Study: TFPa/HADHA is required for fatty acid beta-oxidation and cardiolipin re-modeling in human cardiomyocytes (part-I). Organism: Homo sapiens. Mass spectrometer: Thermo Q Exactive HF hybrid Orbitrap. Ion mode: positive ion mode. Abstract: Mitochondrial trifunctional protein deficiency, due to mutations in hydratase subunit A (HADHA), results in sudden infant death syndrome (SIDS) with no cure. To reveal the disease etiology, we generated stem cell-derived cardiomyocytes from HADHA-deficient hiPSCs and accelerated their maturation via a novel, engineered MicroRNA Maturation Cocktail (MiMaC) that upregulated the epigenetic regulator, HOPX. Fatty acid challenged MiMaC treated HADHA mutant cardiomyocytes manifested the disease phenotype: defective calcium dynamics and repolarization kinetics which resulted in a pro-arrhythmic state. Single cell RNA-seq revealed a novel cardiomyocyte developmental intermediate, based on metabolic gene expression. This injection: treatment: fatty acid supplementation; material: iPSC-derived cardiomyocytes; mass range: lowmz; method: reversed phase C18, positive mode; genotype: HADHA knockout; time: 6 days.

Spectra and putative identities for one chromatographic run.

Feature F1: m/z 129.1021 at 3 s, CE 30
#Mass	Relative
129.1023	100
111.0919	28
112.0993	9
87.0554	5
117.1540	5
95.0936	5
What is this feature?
Assigned ions: 111.0919 C6H11N2+, 87.0554 C3H7N2O+. Ion C6H13N2O+, likely [M+H]+ of C6H12N2O; structure open. Confidence 0.85.

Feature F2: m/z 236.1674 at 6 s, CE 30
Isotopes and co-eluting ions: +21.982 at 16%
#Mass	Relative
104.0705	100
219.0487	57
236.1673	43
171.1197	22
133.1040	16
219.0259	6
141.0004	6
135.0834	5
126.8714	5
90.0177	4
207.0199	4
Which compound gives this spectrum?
Unknown.

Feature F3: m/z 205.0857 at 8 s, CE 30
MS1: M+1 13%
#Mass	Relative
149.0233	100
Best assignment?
Ion formula C12H13O3+; adduct and structure open. Confidence 1.00.
Possible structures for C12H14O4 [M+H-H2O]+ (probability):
  Diethyl phthalate, CCOC(=O)c1ccccc1C(=O)OCC (0.30)
  none of these (0.70)

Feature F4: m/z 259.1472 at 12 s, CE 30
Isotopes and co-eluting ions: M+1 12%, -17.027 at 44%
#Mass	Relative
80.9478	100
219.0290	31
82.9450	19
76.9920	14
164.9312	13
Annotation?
Unknown.

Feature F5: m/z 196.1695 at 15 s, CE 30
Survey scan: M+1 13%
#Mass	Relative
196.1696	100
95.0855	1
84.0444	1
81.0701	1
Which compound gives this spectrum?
Ion formula C12H22NO+; adduct and structure open. Confidence 1.00.

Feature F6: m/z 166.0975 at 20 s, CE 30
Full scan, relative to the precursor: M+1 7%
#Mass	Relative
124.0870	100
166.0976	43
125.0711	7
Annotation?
Ion C8H12N3O+, likely [M+H]+ of C8H11N3O; structure open. Likely class: Organonitrogen compounds. Confidence 0.99.
Possible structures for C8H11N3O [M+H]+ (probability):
  N-(2,5-dimethylpyrimidin-4-yl)acetamide, CC(=O)Nc1nc(C)ncc1C (in silico) (0.08)
  N-(2,6-dimethylpyrimidin-4-yl)acetamide, CC(=O)Nc1cc(C)nc(C)n1 (in silico) (0.06)
  N-(4,6-dimethylpyrimidin-2-yl)acetamide, CC(=O)Nc1nc(C)cc(C)n1 (0.06)
  none of these (0.80)

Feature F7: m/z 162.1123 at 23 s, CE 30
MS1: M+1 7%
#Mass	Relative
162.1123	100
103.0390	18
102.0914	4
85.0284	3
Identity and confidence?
Ion formula C7H16NO3+; adduct and structure open. Likely class: Organonitrogen compounds. Confidence 1.00.

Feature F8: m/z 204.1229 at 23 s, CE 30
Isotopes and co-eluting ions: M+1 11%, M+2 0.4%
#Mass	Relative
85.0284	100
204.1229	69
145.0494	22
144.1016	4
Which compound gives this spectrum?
Ion formula C9H18NO4+; adduct and structure open. Likely class: Carboxylic acids and derivatives. Confidence 1.00.

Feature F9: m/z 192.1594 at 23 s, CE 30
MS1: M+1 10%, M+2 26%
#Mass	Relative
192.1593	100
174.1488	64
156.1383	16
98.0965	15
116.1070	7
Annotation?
Main product ions: 174.1488 C9H20NO2+, 156.1383 C9H18NO+, 116.1070 C6H14NO+, 98.0965 C6H12N+. Level 2: Triisopropanolamine | C9H21NO3 | [M+H]+ | CC(O)CN(CC(C)O)CC(C)O

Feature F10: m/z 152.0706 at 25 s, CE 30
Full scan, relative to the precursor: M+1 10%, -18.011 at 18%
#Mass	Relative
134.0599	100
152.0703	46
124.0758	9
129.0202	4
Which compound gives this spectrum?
Ion formula C8H10NO2+; adduct and structure open. Confidence 1.00.

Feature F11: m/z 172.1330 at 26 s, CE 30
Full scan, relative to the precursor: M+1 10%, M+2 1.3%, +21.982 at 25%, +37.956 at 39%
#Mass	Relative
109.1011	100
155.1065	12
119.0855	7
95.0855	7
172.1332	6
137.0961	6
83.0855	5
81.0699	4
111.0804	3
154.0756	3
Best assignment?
Ion formula C9H18NO2+; adduct and structure open. Confidence 1.00.

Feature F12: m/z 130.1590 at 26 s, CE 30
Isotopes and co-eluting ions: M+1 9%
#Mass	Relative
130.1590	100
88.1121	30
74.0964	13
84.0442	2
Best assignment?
Ion formula C8H20N+; adduct and structure open. Likely class: Organonitrogen compounds. Confidence 1.00.

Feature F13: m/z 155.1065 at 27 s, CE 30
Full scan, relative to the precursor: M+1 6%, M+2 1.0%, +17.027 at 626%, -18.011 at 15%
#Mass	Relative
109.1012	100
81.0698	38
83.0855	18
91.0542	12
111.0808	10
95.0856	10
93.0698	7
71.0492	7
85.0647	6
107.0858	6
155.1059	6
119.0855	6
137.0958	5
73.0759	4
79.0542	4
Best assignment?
Ion formula C9H15O2+; adduct and structure open. Confidence 1.00.

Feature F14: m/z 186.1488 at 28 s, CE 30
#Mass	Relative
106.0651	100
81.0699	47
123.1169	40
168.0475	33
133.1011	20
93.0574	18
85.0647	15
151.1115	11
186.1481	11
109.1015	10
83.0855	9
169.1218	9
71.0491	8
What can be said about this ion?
Main product ions: 133.1011 C10H13+, 123.1169 C9H15+, 106.0651 C7H8N+, 81.0699 C6H9+. Ion formula C10H20NO2+; adduct and structure open. Confidence 1.00.
Possible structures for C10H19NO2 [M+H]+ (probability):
  Atagabalin, CC1CC(CN)(CC(=O)O)CC1C (0.23)
  9-oxodecanamide, CC(=O)CCCCCCCC(N)=O (0.07)
  10-oxodecanamide, NC(=O)CCCCCCCCC=O (0.03)
  none of these (0.67)

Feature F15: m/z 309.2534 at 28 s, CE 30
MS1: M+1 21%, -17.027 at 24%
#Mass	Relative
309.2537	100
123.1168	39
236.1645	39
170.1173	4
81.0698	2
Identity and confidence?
Ion formula C18H33N2O2+; adduct and structure open. Confidence 0.99.

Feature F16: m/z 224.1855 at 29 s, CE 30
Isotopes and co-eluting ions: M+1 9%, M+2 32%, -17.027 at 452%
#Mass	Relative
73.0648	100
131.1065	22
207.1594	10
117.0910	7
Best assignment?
Ion C10H26NO4+, likely [M+NH4]+ of C10H22O4; structure open. Likely class: Organooxygen compounds. Confidence 0.97.
Possible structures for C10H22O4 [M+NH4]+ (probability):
  COCC(C)OCC(C)OCC(C)O (0.25)
  none of these (0.75)

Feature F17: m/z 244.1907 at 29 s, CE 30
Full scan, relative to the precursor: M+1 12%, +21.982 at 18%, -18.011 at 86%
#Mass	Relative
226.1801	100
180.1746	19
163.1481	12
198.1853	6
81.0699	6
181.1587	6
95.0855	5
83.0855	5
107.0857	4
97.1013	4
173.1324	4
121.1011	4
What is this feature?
Ion C13H26NO3+, likely [M+H]+ of C13H25NO3; structure open. Likely class: Fatty Acyls. Confidence 0.98.
Possible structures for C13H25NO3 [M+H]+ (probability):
  13-amino-13-oxotridecanoic acid, NC(=O)CCCCCCCCCCCC(=O)O (in silico) (0.21)
  none of these (0.79)

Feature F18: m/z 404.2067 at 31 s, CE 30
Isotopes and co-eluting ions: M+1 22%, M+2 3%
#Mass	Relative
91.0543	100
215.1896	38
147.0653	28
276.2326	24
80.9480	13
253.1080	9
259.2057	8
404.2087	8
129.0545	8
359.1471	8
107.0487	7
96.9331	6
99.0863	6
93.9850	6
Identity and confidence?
Ion formula C22H30NO6+; adduct and structure open. Confidence 0.94.

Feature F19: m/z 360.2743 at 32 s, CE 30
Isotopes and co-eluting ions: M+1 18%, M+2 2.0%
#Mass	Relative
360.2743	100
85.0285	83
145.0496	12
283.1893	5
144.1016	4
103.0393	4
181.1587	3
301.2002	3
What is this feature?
Lipid: CAR 12:0;O (C19H37NO5, [M+H]+).

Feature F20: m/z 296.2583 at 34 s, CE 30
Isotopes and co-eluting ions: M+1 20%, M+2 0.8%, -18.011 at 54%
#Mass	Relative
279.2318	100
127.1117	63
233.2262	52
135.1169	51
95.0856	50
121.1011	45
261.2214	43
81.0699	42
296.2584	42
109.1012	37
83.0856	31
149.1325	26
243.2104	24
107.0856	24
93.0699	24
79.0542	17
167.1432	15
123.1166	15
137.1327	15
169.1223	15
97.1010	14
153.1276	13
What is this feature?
Main product ions: 279.2318 C18H31O2+, 233.2262 C17H29+, 135.1169 C10H15+, 127.1117 C8H15O+. Ion formula C18H34NO2+; adduct and structure open. Confidence 1.00.

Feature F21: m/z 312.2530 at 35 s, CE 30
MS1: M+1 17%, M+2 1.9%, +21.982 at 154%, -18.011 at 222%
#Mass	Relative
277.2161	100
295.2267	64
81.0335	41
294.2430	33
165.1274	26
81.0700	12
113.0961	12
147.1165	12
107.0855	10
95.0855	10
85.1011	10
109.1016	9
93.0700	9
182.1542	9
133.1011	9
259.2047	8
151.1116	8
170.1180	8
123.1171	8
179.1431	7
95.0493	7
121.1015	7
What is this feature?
Fragments: 295.2267 C18H31O3+, 294.2430 C18H32NO2+, 277.2161 C18H29O2+, 165.1274 C11H17O+, 81.0700 C6H9+, 81.0335 C5H5O+. Ion formula C18H34NO3+; adduct and structure open. Confidence 1.00.

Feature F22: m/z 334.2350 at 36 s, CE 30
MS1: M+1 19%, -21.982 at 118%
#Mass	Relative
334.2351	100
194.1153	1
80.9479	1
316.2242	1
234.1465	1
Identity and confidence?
Ion formula C18H33NNaO3+; adduct and structure open. This ion alone may not settle the call. Confidence 0.98.

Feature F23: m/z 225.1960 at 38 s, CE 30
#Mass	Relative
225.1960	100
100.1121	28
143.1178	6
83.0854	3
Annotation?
Best structure, with high confidence: Dicyclohexylurea, O=C(NC1CCCCC1)NC1CCCCC1 (C13H24N2O, [M+H]+). Likely class: Organic carbonic acids and derivatives. Confidence 0.98.
Possible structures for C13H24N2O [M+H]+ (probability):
  Dicyclohexylurea, O=C(NC1CCCCC1)NC1CCCCC1 (0.98)
  none of these (0.02)

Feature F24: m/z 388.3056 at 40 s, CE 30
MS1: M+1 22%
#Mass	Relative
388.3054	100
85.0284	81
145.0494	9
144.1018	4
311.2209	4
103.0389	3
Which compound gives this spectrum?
Level 3: CAR 14:0;O | C21H41NO5 | [M+H]+.

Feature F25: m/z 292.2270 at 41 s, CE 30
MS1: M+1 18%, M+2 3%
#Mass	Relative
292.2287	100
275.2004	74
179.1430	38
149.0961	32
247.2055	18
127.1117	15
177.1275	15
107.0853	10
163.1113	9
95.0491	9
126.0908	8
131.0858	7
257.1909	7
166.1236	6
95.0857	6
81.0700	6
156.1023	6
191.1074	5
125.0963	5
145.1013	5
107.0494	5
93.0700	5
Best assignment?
Fragment formulas: 275.2004 C18H27O2+, 247.2055 C17H27O+, 179.1430 C12H19O+, 177.1275 C12H17O+, 149.0961 C10H13O+, 127.1117 C8H15O+. Best ion formula, uncertain: C18H30NO2+. Confidence 0.81.
